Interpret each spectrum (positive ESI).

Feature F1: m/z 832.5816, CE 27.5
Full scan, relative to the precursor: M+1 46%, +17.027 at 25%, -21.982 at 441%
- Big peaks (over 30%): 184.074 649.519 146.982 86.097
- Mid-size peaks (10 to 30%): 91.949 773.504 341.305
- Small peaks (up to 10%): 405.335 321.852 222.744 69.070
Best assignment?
Ion formula C46H84NNaO8P+; adduct and structure open. Class: Glycerophospholipids. (p = 0.97). Eluted at 12.4 min.

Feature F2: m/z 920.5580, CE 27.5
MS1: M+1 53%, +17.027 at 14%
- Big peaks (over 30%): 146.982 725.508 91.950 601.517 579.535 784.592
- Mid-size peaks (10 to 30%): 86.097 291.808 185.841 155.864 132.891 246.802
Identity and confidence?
Unassigned. Eluted at 12.7 min.

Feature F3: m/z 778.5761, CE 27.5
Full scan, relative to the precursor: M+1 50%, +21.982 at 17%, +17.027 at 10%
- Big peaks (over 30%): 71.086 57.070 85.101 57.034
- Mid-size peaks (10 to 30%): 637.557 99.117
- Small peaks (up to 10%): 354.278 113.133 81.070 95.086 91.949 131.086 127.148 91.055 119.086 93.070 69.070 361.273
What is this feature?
Ion formula C45H81NO7P+; adduct and structure open. Class: Glycerophospholipids. (p = 0.91). Eluted at 12.3 min.

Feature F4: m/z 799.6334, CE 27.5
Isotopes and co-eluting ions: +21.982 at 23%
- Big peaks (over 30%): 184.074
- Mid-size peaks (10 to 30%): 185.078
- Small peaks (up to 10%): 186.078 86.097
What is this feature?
No confident match or formula. Eluted at 12.5 min.

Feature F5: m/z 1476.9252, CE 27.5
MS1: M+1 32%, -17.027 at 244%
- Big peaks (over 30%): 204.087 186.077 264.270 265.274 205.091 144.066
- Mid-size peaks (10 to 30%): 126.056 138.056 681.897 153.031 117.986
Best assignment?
Unassigned. Eluted at 12.8 min.

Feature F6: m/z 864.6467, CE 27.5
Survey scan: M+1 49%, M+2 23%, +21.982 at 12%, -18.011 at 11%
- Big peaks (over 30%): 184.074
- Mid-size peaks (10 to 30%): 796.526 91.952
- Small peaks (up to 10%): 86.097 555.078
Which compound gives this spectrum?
Fragments are those of a phosphatidylcholine. Mass fits PC 42:5, C50H90NO8P, as [M+H]+. Eluted at 12.5 min.

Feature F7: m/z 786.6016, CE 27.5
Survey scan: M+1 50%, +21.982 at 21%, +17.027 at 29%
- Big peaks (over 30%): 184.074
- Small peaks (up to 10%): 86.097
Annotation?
Level 3: PC 36:2 | C44H84NO8P | [M+H]+. Eluted at 12.5 min.

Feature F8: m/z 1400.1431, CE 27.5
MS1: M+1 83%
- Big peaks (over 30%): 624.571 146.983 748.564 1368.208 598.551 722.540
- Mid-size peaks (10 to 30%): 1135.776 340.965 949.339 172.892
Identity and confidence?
No annotation. Eluted at 12.7 min.

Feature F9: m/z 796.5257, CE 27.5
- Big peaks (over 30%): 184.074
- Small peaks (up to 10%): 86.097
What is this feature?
[M+K]+ of PC 34:2, C42H80NO8P. Another ion of the same compound would help confirm this. (p = 0.92). Eluted at 12.5 min.

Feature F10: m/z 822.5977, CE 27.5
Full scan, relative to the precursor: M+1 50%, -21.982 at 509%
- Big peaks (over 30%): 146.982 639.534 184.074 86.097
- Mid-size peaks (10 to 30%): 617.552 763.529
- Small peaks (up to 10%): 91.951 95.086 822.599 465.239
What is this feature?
Best ion formula, uncertain: C45H86NNaO8P+. Eluted at 12.5 min.

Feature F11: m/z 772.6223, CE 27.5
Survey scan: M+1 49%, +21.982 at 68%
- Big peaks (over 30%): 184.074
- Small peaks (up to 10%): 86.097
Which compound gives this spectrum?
[M+H]+ of PC O-36:2, C44H86NO7P. (p = 0.97). Eluted at 12.2 min.

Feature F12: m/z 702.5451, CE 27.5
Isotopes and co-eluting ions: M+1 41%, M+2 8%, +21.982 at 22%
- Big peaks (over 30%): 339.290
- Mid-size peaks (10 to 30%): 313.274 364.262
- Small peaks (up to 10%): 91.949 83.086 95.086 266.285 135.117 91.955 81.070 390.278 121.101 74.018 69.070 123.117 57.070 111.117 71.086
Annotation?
Ion formula C39H77NO7P+; adduct and structure open. Class: Glycerophospholipids. (p = 0.99). Eluted at 12.2 min.

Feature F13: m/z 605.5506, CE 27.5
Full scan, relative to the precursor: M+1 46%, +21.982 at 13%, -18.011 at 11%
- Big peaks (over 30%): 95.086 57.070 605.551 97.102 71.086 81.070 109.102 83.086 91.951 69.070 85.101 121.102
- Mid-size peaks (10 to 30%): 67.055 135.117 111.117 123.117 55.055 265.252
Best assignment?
Ion C39H73O4+, likely [M+H-H2O]+ of C39H74O5; structure open. Class: Glycerolipids. (p = 0.93). Eluted at 12.3 min.

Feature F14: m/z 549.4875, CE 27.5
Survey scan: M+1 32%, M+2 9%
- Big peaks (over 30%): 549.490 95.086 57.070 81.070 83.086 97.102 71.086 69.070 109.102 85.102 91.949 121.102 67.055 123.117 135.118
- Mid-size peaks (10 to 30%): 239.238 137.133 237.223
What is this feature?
Ion C35H65O4+, likely [M+H-H2O]+ of C35H66O5; structure open. Class: Glycerolipids. (p = 0.94). Eluted at 12.3 min.

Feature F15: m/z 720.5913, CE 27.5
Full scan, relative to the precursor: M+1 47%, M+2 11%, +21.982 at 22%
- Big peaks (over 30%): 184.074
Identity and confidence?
Level 3: PC O-32:0 | C40H82NO7P | [M+H]+. Sum composition; the individual chains are not resolved. Eluted at 12.3 min.

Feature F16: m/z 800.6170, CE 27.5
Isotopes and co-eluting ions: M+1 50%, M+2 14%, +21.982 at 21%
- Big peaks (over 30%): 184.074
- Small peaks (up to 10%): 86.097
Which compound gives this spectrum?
Ion C45H87NO8P+, likely [M+H]+ of C45H86NO8P; structure open. Class: Glycerophospholipids. (p = 0.98). Eluted at 12.5 min.

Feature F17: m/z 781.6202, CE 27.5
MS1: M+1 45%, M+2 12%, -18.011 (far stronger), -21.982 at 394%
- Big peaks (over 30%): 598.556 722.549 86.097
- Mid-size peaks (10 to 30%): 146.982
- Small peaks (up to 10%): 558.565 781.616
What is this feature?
Ion C43H87N2NaO6P+, likely [M+Na]+ of C43H87N2O6P; structure open. (p = 0.97). Eluted at 12.7 min.

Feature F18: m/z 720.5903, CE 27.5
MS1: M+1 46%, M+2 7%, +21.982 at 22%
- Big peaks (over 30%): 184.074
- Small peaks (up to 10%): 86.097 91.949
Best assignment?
[M+H]+ of PC O-32:0, C40H82NO7P (rule-based lipid annotation). Eluted at 12.7 min.

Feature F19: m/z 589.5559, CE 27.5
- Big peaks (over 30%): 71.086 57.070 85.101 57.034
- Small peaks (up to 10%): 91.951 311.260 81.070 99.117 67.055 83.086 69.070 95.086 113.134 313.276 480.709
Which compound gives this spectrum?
Ion formula C39H73O3+; adduct and structure open. (p = 0.96). Eluted at 12.3 min.

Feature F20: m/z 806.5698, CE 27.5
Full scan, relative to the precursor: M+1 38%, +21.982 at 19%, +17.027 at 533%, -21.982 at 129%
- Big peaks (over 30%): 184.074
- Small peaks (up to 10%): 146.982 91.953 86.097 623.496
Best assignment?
Ion C46H81NO8P+, likely [M+H]+ of C46H80NO8P; structure open. Class: Glycerophospholipids. (p = 0.91). Eluted at 12.3 min.

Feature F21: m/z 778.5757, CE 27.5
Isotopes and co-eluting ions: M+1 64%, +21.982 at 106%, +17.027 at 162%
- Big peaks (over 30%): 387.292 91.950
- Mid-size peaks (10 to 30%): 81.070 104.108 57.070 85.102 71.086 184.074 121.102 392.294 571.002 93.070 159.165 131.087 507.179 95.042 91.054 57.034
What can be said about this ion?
Ion formula C45H81NO7P+; adduct and structure open. Class: Glycerophospholipids. (p = 0.94). Eluted at 12.6 min.

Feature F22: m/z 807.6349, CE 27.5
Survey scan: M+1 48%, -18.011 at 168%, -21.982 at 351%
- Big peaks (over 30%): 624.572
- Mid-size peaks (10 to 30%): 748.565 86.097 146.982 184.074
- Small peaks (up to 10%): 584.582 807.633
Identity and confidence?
[M+Na]+ of SM 40:2;O2, C45H89N2O6P. (p = 0.93). Eluted at 12.6 min.

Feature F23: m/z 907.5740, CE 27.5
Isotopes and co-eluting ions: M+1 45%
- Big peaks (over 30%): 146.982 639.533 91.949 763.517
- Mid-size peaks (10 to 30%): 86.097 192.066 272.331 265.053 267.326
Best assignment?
Unknown. Eluted at 12.6 min.

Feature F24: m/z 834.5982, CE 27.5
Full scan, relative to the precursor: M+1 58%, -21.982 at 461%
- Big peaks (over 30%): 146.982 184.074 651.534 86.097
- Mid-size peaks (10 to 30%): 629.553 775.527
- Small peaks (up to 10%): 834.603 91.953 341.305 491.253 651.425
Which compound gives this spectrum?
Ion formula C46H86NNaO8P+; adduct and structure open. (p = 0.90). Eluted at 12.4 min.

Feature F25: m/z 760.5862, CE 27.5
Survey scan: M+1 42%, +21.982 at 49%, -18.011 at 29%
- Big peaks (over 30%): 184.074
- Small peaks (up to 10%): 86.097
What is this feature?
[M+H]+ of PC 34:1, C42H82NO8P (rule-based lipid annotation). Eluted at 12.3 min.

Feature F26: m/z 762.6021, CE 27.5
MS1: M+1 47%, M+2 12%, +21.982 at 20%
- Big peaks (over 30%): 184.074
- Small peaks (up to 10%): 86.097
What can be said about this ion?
[M+H]+ of PC 34:0, C42H84NO8P. (p = 0.93). Eluted at 12.7 min.

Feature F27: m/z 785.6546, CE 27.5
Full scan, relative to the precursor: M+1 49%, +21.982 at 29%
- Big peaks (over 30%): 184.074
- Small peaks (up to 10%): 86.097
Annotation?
[M+H]+ of SM 40:2;O2, C45H89N2O6P. (p = 0.94). Eluted at 12.6 min.

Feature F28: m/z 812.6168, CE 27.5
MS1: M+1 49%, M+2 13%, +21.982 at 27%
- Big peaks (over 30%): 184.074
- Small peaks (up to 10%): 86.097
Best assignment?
Ion C46H87NO8P+, likely [M+H]+ of C46H86NO8P; structure open. Class: Glycerophospholipids. (p = 0.96). Eluted at 12.3 min.

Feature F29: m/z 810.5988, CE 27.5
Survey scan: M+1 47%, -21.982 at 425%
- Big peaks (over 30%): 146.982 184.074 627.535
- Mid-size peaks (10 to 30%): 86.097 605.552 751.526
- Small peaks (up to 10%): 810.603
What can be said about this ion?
[M+Na]+ of PC 36:1, C44H86NO8P. Another ion of the same compound would help confirm this. (p = 0.92). Eluted at 12.7 min.

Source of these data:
Organism or sample type: Mus musculus
MS platform: Thermo Q Exactive Orbitrap
Study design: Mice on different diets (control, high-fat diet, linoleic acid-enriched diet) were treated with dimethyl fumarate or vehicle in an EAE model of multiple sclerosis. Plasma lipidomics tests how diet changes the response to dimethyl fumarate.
Sample: treatment: dimethyl fumarate; medium: control diet; material: blood plasma; sample source: Plasma; diet: ctrl
Dataset: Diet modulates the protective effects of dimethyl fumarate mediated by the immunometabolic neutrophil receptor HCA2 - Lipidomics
